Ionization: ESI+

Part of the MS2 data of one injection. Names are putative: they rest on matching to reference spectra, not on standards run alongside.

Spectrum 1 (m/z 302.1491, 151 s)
strong (>30%): 159.092 [C10H11N2+] 285.123 [C16H17N2O3+ (loss of NH3)] 116.071 188.070 114.055
medium (5-30%): 70.065 170.060 [C11H8NO+] 132.081 [C9H10N+] 144.081 [C10H10N+] 130.065
What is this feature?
C16H19N3O3, [M+H]+: trp-pro or an isomer (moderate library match). NC(Cc1c[nH]c2ccccc12)C(=O)N1CCCC1C(=O)O. Class: Organic acids and derivatives > Carboxylic acids and derivatives.

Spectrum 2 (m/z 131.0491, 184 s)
strong (>30%): 103.054 [C8H7+ (loss of CO)] 131.049 [precursor]
medium (5-30%): 87.004 86.097 113.964 88.023
weak (<5%): 104.058 122.019 95.049 97.009
Identity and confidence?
Composition C9H7O+; not identified further.
Chance of each structure: 0.22 Cinnamic acid, O=C(O)C=Cc1ccccc1 as [M+H-H2O]+; 0.04 Indenone, O=C1C=Cc2ccccc21 as [M+H]+; 0.74 other

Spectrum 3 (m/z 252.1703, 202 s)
strong (>30%): 252.172 [precursor] 234.160 [C13H20N3O+ (loss of H2O)]
medium (5-30%): 148.112 [C10H14N+] 210.951 206.166 [C12H20N3+ (loss of CH2O2)]
weak (<5%): 147.080 [C10H11O+] 84.960 95.049 [C6H7O+] 99.987 59.050 [C3H7O+]
Annotation?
Tentative composition C13H22N3O2+.

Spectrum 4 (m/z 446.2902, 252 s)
strong (>30%): 335.237 [C24H31O+] 317.226 [C24H29+]
medium (5-30%): 428.279 [C26H38NO4+ (loss of H2O)] 227.143 [C16H19O+] 410.269 [C26H36NO3+ (loss of 2 H2O)] 446.290 [precursor] 253.158 [C18H21O+] 235.149 [C18H19+] 353.246 [C24H33O2+ (loss of C2H7NO3)] 209.132 [C16H17+]
Best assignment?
Composition C26H40NO5+; not identified further. Likely class: Steroids and steroid derivatives.

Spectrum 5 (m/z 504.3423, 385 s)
strong (>30%): 104.107 [C5H14NO+] 445.269 [C21H43NaO6P+ (loss of C3H9N)]
medium (5-30%): 86.097 [C5H12N+] 504.343 [precursor] 146.982 [C2H5NaO4P+] 446.272
weak (<5%): 105.110
What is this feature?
Composition C24H52NNaO6P+; not identified further. Likely class: Glycerophospholipids.

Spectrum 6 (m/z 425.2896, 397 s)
strong (>30%): 81.070 [C6H9+] 95.085 [C7H11+] 67.055 [C5H7+] 81.034 371.258 109.101 [C8H13+] 93.070 [C7H9+] 389.269 [C24H37O4+ (loss of 2 H2O)] 69.034 107.086 [C8H11+]
Annotation?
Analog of Androstane-3,17-diol (CC12CCC3C(CCC4CC(O)CCC43C)C1CCC2O); mass difference +132.0423, +C5H8O4. Ion C24H41O6+, neutral C24H40O6. The scaffold is a hypothesis.

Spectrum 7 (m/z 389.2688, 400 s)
strong (>30%): 389.269 [precursor] 371.259 [C24H35O3+ (loss of H2O)] 81.070 [C6H9+]
medium (5-30%): 131.085 [C10H11+] 95.086 [C7H11+] 353.247 [C24H33O2+ (loss of 2 H2O)] 105.070 [C8H9+] 67.055 [C5H7+] 119.085 [C9H11+] 69.034
Best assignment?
Level 3: related to the [M+H-H2O]+ ion of Prostaglandin A1, CCCCCC(O)C=CC1C=CC(=O)C1CCCCCCC(=O)O, with +C4H6O (+70.0419 Da). That gives C24H37O4+. The link is tentative. May be an in-source fragment of 6.

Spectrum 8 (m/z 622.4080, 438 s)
strong (>30%): 184.073 [C5H15NO4P+]
medium (5-30%): 86.097 [C5H12N+] 104.107 [C5H14NO+]
weak (<5%): 125.000 383.334 220.935 507.291
Identity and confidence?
Likely formula C31H61NO9P ([M]+, ion C31H61NO9P+). Likely class: Glycerophospholipids.

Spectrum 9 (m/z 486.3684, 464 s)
strong (>30%): 427.296 [C22H45NaO4P+ (loss of C3H9N)] 86.097 [C5H12N+] 486.371 [precursor] 419.217
medium (5-30%): 347.196 428.299 95.085 [C7H11+] 133.102 [C10H13+] 266.210
weak (<5%): 249.726
Annotation?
Composition C25H54NNaO4P+; not identified further. Another ion of the same compound would help confirm this.

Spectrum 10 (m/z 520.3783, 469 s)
strong (>30%): 348.362 [C24H46N+] 184.073 [C5H15NO4P+] 366.374 [C24H48NO+] 104.107 [C5H14NO+] 520.376 [precursor]
medium (5-30%): 502.362 155.011 [C3H8O5P+] 86.097 [C5H12N+] 95.085 [C7H11+] 363.170
Identity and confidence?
Composition C27H55NO6P+; not identified further. Likely class: Glycerophospholipids.

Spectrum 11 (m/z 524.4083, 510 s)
strong (>30%): 184.073 [C5H15NO4P+] 104.107 [C5H14NO+]
medium (5-30%): 184.889 252.876 86.097 [C5H12N+] 320.863 62.061 [C2H8NO+]
weak (<5%): 60.081 85.101 261.222
Best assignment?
Likely formula C27H58NO6P ([M+H]+, ion C27H59NO6P+). Likely class: Glycerophospholipids.

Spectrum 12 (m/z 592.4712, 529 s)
strong (>30%): 104.107 [C5H14NO+]
medium (5-30%): 184.074 [C5H15NO4P+] 86.097 [C5H12N+] 592.474 [precursor] 125.000 [C2H6O4P+]
weak (<5%): 113.060 310.311 60.081
Annotation?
[M+H]+ of LPC O-24:1, C32H66NO6P.

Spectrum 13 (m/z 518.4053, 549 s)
strong (>30%): 283.263 [C18H35O2+] 113.060 [C6H9O2+]
medium (5-30%): 284.265
weak (<5%): 69.034
Which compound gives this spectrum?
Likely formula C28H52O7 ([M+NH4]+, ion C28H56NO7+).
Chance of each structure for C28H52O7 [M+NH4]+: 0.49 C=C(C)C(=O)OCCOCCOCCOCCOC(=O)CCCCCCCCCCCCCCC; 0.51 other

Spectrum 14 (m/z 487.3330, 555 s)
strong (>30%): 375.210 [C22H32O3P+] 319.145 [C18H24O3P+] 263.081
medium (5-30%): 431.270 [C26H40O3P+ (loss of C4H8)] 487.333 [precursor] 376.210 159.049
weak (<5%): 391.026 182.066 139.905
Which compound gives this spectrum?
Likely formula C30H47O3P ([M+H]+, ion C30H48O3P+). Likely class: Benzene and substituted derivatives.
Chance of each structure for C30H47O3P [M+H]+: 0.08 CCP(=O)(Oc1ccc(C(C)(C)C)cc1C(C)(C)C)Oc1ccc(C(C)(C)C)cc1C(C)(C)C (in silico); 0.06 bis(2,4-ditert-butyl-6-methylphenyl) hydrogen phosphite, Cc1cc(C(C)(C)C)cc(C(C)(C)C)c1OP(O)Oc1c(C)cc(C(C)(C)C)cc1C(C)(C)C; 0.04 bis(2,4-ditert-butylphenyl) ethyl phosphite, CCOP(Oc1ccc(C(C)(C)C)cc1C(C)(C)C)Oc1ccc(C(C)(C)C)cc1C(C)(C)C; 0.04 bis(2,6-ditert-butyl-4-methylphenyl) hydrogen phosphite, Cc1cc(C(C)(C)C)c(OP(O)Oc2c(C(C)(C)C)cc(C)cc2C(C)(C)C)c(C(C)(C)C)c1; 0.78 other
